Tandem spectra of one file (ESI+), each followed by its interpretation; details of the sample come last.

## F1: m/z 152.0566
80.026 (3), 82.040 (3), 93.009 (2), 107.035 (7), 109.050 (3, C4H5N4+), 110.035 (34, C4H4N3O+), 127.049 (3), 128.047 (6), 134.045 (8, C5H4N5+), 135.030 (100, C5H3N4O+), 136.032 (6), 152.057 (23, precursor)
ID: Level 2: guanine | C5H5N5O | [M+H]+ | Nc1nc(=O)c2[nH]cnc2[nH]1 The isomer Isoguanine (Nc1nc(=O)[nH]c2nc[nH]c12) fits about as well. Compound class: Organoheterocyclic compounds / Imidazopyrimidines. It comes off at 0.4 min.

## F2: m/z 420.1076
76.022 (17, C2H6NS+), 84.044 (13, C4H6NO+), 86.097 (7, C5H12N+), 113.023 (48, C5H5O3+), 116.016 (27, C4H6NOS+), 129.066 (5, C5H9N2O2+), 129.102 (6), 130.049 (39, C5H8NO3+), 141.100 (6), 142.032 (23, C6H8NOS+), 144.010 (32, C5H6NO2S+), 144.994 (16, C5H5O3S+), 145.059 (5), 155.117 (7, C8H15N2O+), 162.021 (99, C5H8NO3S+), 163.026 (9), 170.027 (32, C7H8NO2S+), 171.011 (5, C7H7O3S+), 171.031 (5), 179.049 (100), 180.050 (7), 181.046 (5, C4H9N2O6+), 187.052 (10), 188.039 (4, C3H10NO8+), 200.139 (13, C9H18N3O2+), 212.102 (15, C9H14N3O3+), 215.048 (7, C8H11N2O3S+), 227.049 (5, C9H11N2O3S+), 231.045 (8, C4H11N2O9+), 233.060 (48), 234.061 (7), 245.060 (18), 273.055 (16, C10H13N2O5S+), 291.065 (14, C10H15N2O6S+), 308.092 (17, C10H18N3O6S+), 345.078 (7)
ID: Ion C15H22N3O9S+, likely [M+H]+ of C15H21N3O9S; structure open. Class: Carboxylic acids and derivatives. It comes off at 0.4 min.

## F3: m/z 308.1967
72.080 (8, C4H10N+), 84.046 (12), 84.081 (16, C5H10N+), 86.097 (8, C5H12N+), 87.045 (9), 104.070 (16, C4H10NO2+), 110.030 (5), 110.070 (5, C5H8N3+), 115.085 (5), 122.072 (7), 126.037 (6), 127.040 (4), 129.103 (18), 130.051 (8), 130.088 (5), 134.026 (4), 135.043 (9, C8H7O2+), 136.062 (19, C7H8N2O+•), 144.046 (11), 145.027 (17), 152.055 (16), 153.068 (4), 157.108 (6), 160.075 (8, C10H10NO+), 163.039 (100, C9H7O3+), 164.041 (8), 164.081 (4, C8H10N3O+), 173.127 (4, C8H17N2O2+), 177.056 (5), 181.067 (6), 220.097 (47, C12H14NO3+), 221.099 (6), 251.160 (5), 254.160 (6), 291.169 (7, C16H23N2O3+), 293.117 (5)
ID: Ion C16H26N3O3+, likely [M+H]+ of C16H25N3O3; structure open. It comes off at 0.4 min.
Possible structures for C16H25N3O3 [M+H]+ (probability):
  N-caffeoylspermidine, NCCCCNCCCNC(=O)C=Cc1ccc(O)c(O)c1, p=0.45
  NCCCNCCCCNC(=O)C=Cc1ccc(O)c(O)c1 (in silico), p=0.07
  something else, p=0.48

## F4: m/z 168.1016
65.039 (4, C5H5+), 79.054 (4, C6H7+), 80.064 (2), 91.054 (100, C7H7+ benzyl/tropylium), 92.059 (6), 95.051 (2), 103.054 (1, C8H7+), 105.048 (1), 107.051 (4), 108.057 (4), 118.040 (2), 119.049 (41, C8H7O+), 120.052 (3), 123.083 (2), 125.023 (1), 126.067 (2), 135.042 (1), 136.052 (29, C8H8O2+•), 137.057 (3), 151.075 (42, C9H11O2+), 152.079 (3), 153.019 (2)
ID: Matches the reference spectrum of 3-methoxytyramine. Formula C9H13NO2, ion [M+H]+, structure COc1cc(CCN)ccc1O. Belongs to Benzenoids / Phenols. It comes off at 0.4 min.

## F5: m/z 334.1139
81.034 (1), 85.029 (10, C4H5O2+), 97.029 (3), 109.028 (2), 111.044 (2), 115.039 (2), 127.038 (5, C6H7O3+), 129.101 (1), 137.023 (100, C7H5O3+), 138.027 (4), 145.049 (5, C6H9O4+), 149.060 (1), 155.034 (57, C7H7O4+), 156.036 (4), 187.147 (1), 229.001 (2)
ID: Ion C13H20NO9+, likely [M+NH4]+ of C13H16O9; structure open. It comes off at 0.6 min.
Possible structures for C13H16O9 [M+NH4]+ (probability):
  2,3-dihydroxybenzoic acid 3-O-glucoside, O=C(O)c1cccc(OC2OC(CO)C(O)C(O)C2O)c1O, p=0.04
  2,5-dihydroxybenzoic acid 2-O-glucoside, O=C(O)c1cc(O)ccc1OC1OC(CO)C(O)C(O)C1O, p=0.03
  gentisic acid 5-O-beta-glucoside, O=C(O)c1cc(OC2OC(CO)C(O)C(O)C2O)ccc1O, p=0.03
  something else, p=0.90

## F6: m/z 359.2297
70.065 (5, C4H8N+), 72.081 (6, C4H10N+), 84.045 (15, C4H6NO+), 85.029 (16, C4H5O2+), 86.096 (20, C5H12N+), 101.072 (7, C4H9N2O+), 102.055 (9, C4H8NO2+), 115.038 (6), 120.076 (7), 127.039 (41, C6H7O3+), 128.042 (6), 129.099 (14), 130.049 (100, C5H8NO3+), 131.051 (6), 138.092 (6), 142.085 (5), 144.108 (5), 145.050 (16), 147.076 (86, C5H11N2O3+), 148.080 (9), 163.053 (11), 183.114 (36), 185.162 (16), 220.117 (8, C9H18NO5+), 244.129 (7, C10H18N3O4+), 260.159 (10, C11H22N3O4+), 261.128 (7)
ID: Ion C16H31N4O5+, likely [M+H]+ of C16H30N4O5; structure open. Class: Polypeptides. It comes off at 0.6 min.
Possible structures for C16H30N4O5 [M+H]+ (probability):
  Val-Leu-Gln, CC(C)CC(NC(=O)C(N)C(C)C)C(=O)NC(CCC(N)=O)C(=O)O, p=0.08
  Val-Ile-Gln, CCC(C)C(NC(=O)C(N)C(C)C)C(=O)NC(CCC(N)=O)C(=O)O, p=0.05
  Leu-Val-Gln, CC(C)CC(N)C(=O)NC(C(=O)NC(CCC(N)=O)C(=O)O)C(C)C, p=0.03
  something else, p=0.84

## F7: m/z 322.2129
72.080 (2), 84.081 (2), 110.074 (2), 117.034 (4), 118.039 (2), 120.079 (1), 129.103 (2), 137.058 (2), 145.028 (36, C9H5O2+), 146.032 (5), 149.060 (6, C9H9O2+), 163.039 (2), 177.055 (100, C10H9O3+), 178.058 (9), 219.090 (3), 234.114 (57), 235.117 (8), 251.141 (2), 304.203 (2), 305.187 (6, C17H25N2O3+), 322.212 (4, precursor)
ID: Ion C17H28N3O3+, likely [M+H]+ of C17H27N3O3; structure open. Class: Phenols. It comes off at 0.7 min.
Possible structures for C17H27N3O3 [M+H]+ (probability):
  COc1cc(C=CC(=O)NCCCNCCCCN)ccc1O (in silico), p=0.18
  COc1cc(C=CC(=O)NCCCCNCCCN)ccc1O, p=0.15
  something else, p=0.67

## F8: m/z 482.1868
73.029 (5, C3H5O2+), 85.027 (9), 97.028 (11, C5H5O2+), 115.040 (6), 121.028 (18), 127.038 (4, C6H7O3+), 129.100 (10), 133.050 (5, C5H9O4+), 139.039 (73, C7H7O3+), 140.042 (7), 145.050 (6, C6H9O4+), 163.039 (8), 169.044 (4), 171.065 (100, C8H11O4+), 172.069 (6), 183.067 (6), 189.057 (4), 203.054 (8), 249.076 (8), 251.140 (7), 265.070 (6), 283.081 (8)
ID: Level 3: related to the [M+NH4]+ ion of Primeverin, COC(=O)c1ccc(OC)cc1OC1OC(COC2OCC(O)C(O)C2O)C(O)C(O)C1O, with -C (-12.0000 Da). Formula C19H28O13, [M+NH4]+. The scaffold is a hypothesis. It comes off at 0.8 min.

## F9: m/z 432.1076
109.077 (5, C6H9N2+), 115.037 (5), 126.001 (5, C5H4NOS+), 129.102 (7), 130.050 (5, C5H8NO3+), 142.047 (7), 143.027 (34, C5H7N2OS+), 145.059 (18), 155.082 (12, C7H11N2O2+), 156.995 (8, C6H5O3S+), 159.013 (6, C2H7O8+), 171.021 (10, C6H7N2O2S+), 189.032 (100), 190.039 (5), 191.035 (6), 199.072 (10, C8H11N2O4+), 200.037 (33, C8H10NO3S+), 228.029 (7), 243.041 (9, C9H11N2O4S+), 257.082 (5), 266.050 (7, C8H12NO9+), 294.040 (4), 303.063 (7, C11H15N2O6S+), 357.072 (7, C14H17N2O7S+)
ID: Ion C16H22N3O9S+, likely [M+H]+ of C16H21N3O9S; structure open. Class: Carboxylic acids and derivatives. It comes off at 1.2 min.

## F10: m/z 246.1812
70.066 (6), 72.081 (9, C4H10N+), 84.081 (100, C5H10N+), 129.102 (32), 130.086 (9, C6H12NO2+), 138.124 (10), 147.117 (6), 183.148 (6, C10H19N2O+), 229.152 (5)
ID: Composition C11H24N3O3+; not identified further. Class: Carboxylic acids and derivatives. It comes off at 1.2 min.

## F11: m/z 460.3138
84.081 (36, C5H10N+), 85.084 (3), 86.097 (13, C5H12N+), 101.107 (6, C5H13N2+), 127.088 (2), 129.102 (100), 130.105 (7), 152.143 (3), 159.111 (8), 163.038 (5, C9H7O3+), 169.170 (2), 185.163 (3), 187.105 (2), 189.120 (2), 197.165 (40, C11H21N2O+), 198.169 (8), 199.179 (10), 200.184 (2), 201.127 (3), 214.192 (13), 219.134 (10, C9H19N2O4+), 224.176 (17, C12H22N3O+), 225.160 (6, C12H21N2O2+), 227.174 (7), 242.187 (18, C12H24N3O2+), 249.109 (2), 292.246 (3), 314.206 (3), 320.232 (4), 327.277 (11), 332.225 (2), 337.258 (16), 338.253 (6), 355.271 (22, C18H35N4O3+), 356.272 (2), 460.313 (45, precursor)
ID: Ion C21H42N5O6+, likely [M+H]+ of C21H41N5O6; structure open. Class: Polypeptides. It comes off at 1.2 min.

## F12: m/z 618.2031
85.029 (2), 121.028 (10, C7H5O2+), 127.039 (2), 139.039 (100, C7H7O3+), 140.042 (10), 145.049 (7, C6H9O4+), 161.022 (3), 180.087 (3), 185.043 (4), 269.936 (2), 287.947 (2), 289.940 (2), 291.939 (2), 301.094 (2), 311.946 (2), 318.119 (3), 323.073 (22), 329.955 (2), 331.952 (4), 339.043 (2), 349.966 (2), 351.959 (3), 353.953 (3), 357.052 (2), 373.963 (2), 391.976 (2), 393.971 (9), 413.976 (7), 415.971 (7), 455.989 (9), 457.987 (4), 475.995 (12), 477.989 (19), 540.006 (52), 541.007 (3), 558.017 (15)
ID: Composition C26H36NO16+; not identified further. It comes off at 1.4 min.

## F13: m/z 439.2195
72.082 (26), 74.061 (5), 105.031 (2), 110.070 (4), 113.068 (2), 115.049 (3), 123.045 (3), 129.102 (27), 131.081 (49, C5H11N2O2+), 132.091 (4), 136.076 (29, C8H10NO+), 137.079 (2), 147.044 (2), 157.098 (5), 159.076 (100, C6H11N2O3+), 160.079 (7), 165.055 (15, C9H9O3+), 181.110 (2), 182.081 (28, C9H12NO3+), 183.083 (4), 213.122 (3), 230.149 (5, C10H20N3O3+), 240.137 (3), 258.145 (10, C11H20N3O4+), 281.149 (12, C14H21N2O4+), 338.168 (2), 439.214 (2, precursor)
ID: Ion C20H31N4O7+, likely [M+H]+ of C20H30N4O7; structure open. Class: Polypeptides. It comes off at 1.4 min.
Possible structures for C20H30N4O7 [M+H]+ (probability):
  CC(C)C(NC(=O)CNC(=O)C(N)C(C)O)C(=O)NC(Cc1ccc(O)cc1)C(=O)O (in silico), p=0.18
  something else, p=0.82

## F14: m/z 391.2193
72.084 (5), 114.091 (11, C6H12NO+), 118.087 (10), 144.081 (10, C10H10N+), 145.024 (4, C4H5N2O4+), 159.113 (100, C7H15N2O2+), 160.114 (6), 177.054 (6, C10H9O3+), 187.107 (20, C8H15N2O3+), 205.117 (26, C8H17N2O4+), 217.098 (6)
ID: Ion C16H31N4O7+, likely [M+H]+ of C16H30N4O7; structure open. Class: Polypeptides. It comes off at 1.6 min.
Possible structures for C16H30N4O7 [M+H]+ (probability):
  CC(C)C(NC(=O)C(CO)NC(=O)C(NC(=O)C(N)CO)C(C)C)C(=O)O (in silico), p=0.20
  something else, p=0.80

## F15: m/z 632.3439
84.081 (3, C5H10N+), 129.101 (2), 168.114 (2), 169.134 (21, C9H17N2O+), 181.132 (2), 185.126 (3), 186.123 (5, C8H16N3O2+), 197.128 (20, C10H17N2O2+), 198.133 (3), 199.109 (3, C12H13N3+•), 243.182 (2, C11H23N4O2+), 249.126 (5), 256.128 (2), 269.162 (4), 280.166 (2, C14H22N3O3+), 287.171 (16, C12H23N4O4+), 288.172 (3), 298.172 (3, C9H24N5O6+), 341.224 (2), 346.179 (28), 347.183 (5), 348.177 (2), 382.246 (2), 384.226 (2), 429.216 (3, C19H33N4O5S+), 447.229 (6), 455.299 (4), 456.311 (2, C21H42N7O2S+), 465.280 (4), 483.289 (9), 484.294 (3), 486.234 (2, C16H36N7O8S+), 531.320 (2, C25H47N4O6S+), 614.331 (9, C27H48N7O7S+), 615.334 (4), 632.343 (100, precursor)
ID: Ion C27H50N7O8S+, likely [M+H]+ of C27H49N7O8S; structure open. It comes off at 1.7 min.

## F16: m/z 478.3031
84.083 (8), 86.098 (10), 120.081 (76), 121.027 (8), 121.083 (9), 129.102 (100), 130.106 (10), 183.114 (5), 199.112 (8, C14H15O+), 201.123 (35, C9H17N2O3+), 217.123 (5, C14H17O2+), 218.149 (91, C9H20N3O3+), 219.152 (13), 233.164 (56, C14H21N2O+), 234.171 (16, C12H20N5+), 242.190 (7, C17H24N+), 261.112 (10), 331.234 (13, C15H31N4O4+), 341.211 (4), 478.303 (27, precursor)
ID: Ion C24H40N5O5+, likely [M+H]+ of C24H39N5O5; structure open. Class: Polypeptides. It comes off at 1.9 min.
Possible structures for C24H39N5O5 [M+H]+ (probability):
  CCC(C)C(NC(=O)C(N)Cc1ccccc1)C(=O)NC(CCCCN)C(=O)NC(C)C(=O)O (in silico), p=0.13
  CC(C)CC(NC(=O)C(N)Cc1ccccc1)C(=O)NC(CCCCN)C(=O)NC(C)C(=O)O (in silico), p=0.07
  something else, p=0.80

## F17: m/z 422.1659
183.065 (100, C9H11O4+), 184.068 (11), 185.069 (1), 197.080 (1), 225.075 (12, C11H13O5+), 226.080 (1)
ID: Ion C17H28NO11+, likely [M+NH4]+ of C17H24O11; structure open. Class: Organooxygen compounds. It comes off at 2.2 min.

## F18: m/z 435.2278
82.065 (4, C5H8N+), 86.097 (38, C5H12N+), 104.053 (11, C4H10NS+), 120.066 (3), 127.086 (89, C6H11N2O+), 128.088 (10), 130.069 (4), 155.071 (3), 163.041 (7, C6H11O3S+), 172.114 (3), 175.089 (100, C7H15N2OS+), 176.095 (8), 177.086 (3), 186.060 (3), 203.085 (41), 215.139 (3), 217.137 (26, C10H21N2OS+), 218.142 (3), 233.148 (24, C10H21N2O4+), 234.150 (4), 237.006 (2), 245.131 (3), 273.026 (5), 346.179 (4), 433.163 (5)
ID: Ion C18H35N4O6S+, likely [M+H]+ of C18H34N4O6S; structure open. Class: Polypeptides. It comes off at 2.2 min.
Possible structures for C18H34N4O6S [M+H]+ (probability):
  CSCCC(NC(=O)C(C)N)C(=O)NC(CC(C)C)C(=O)NC(C(=O)O)C(C)O (in silico), p=0.09
  CCC(C)C(NC(=O)C(CCSC)NC(=O)C(C)N)C(=O)NC(C(=O)O)C(C)O (in silico), p=0.04
  something else, p=0.87

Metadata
Source: Solanum tuberosum
Acquired on: maXis
Preparation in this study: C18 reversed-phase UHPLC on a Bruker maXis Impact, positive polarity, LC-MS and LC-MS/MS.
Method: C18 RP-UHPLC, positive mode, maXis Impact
Project: Food potato 2018
MassIVE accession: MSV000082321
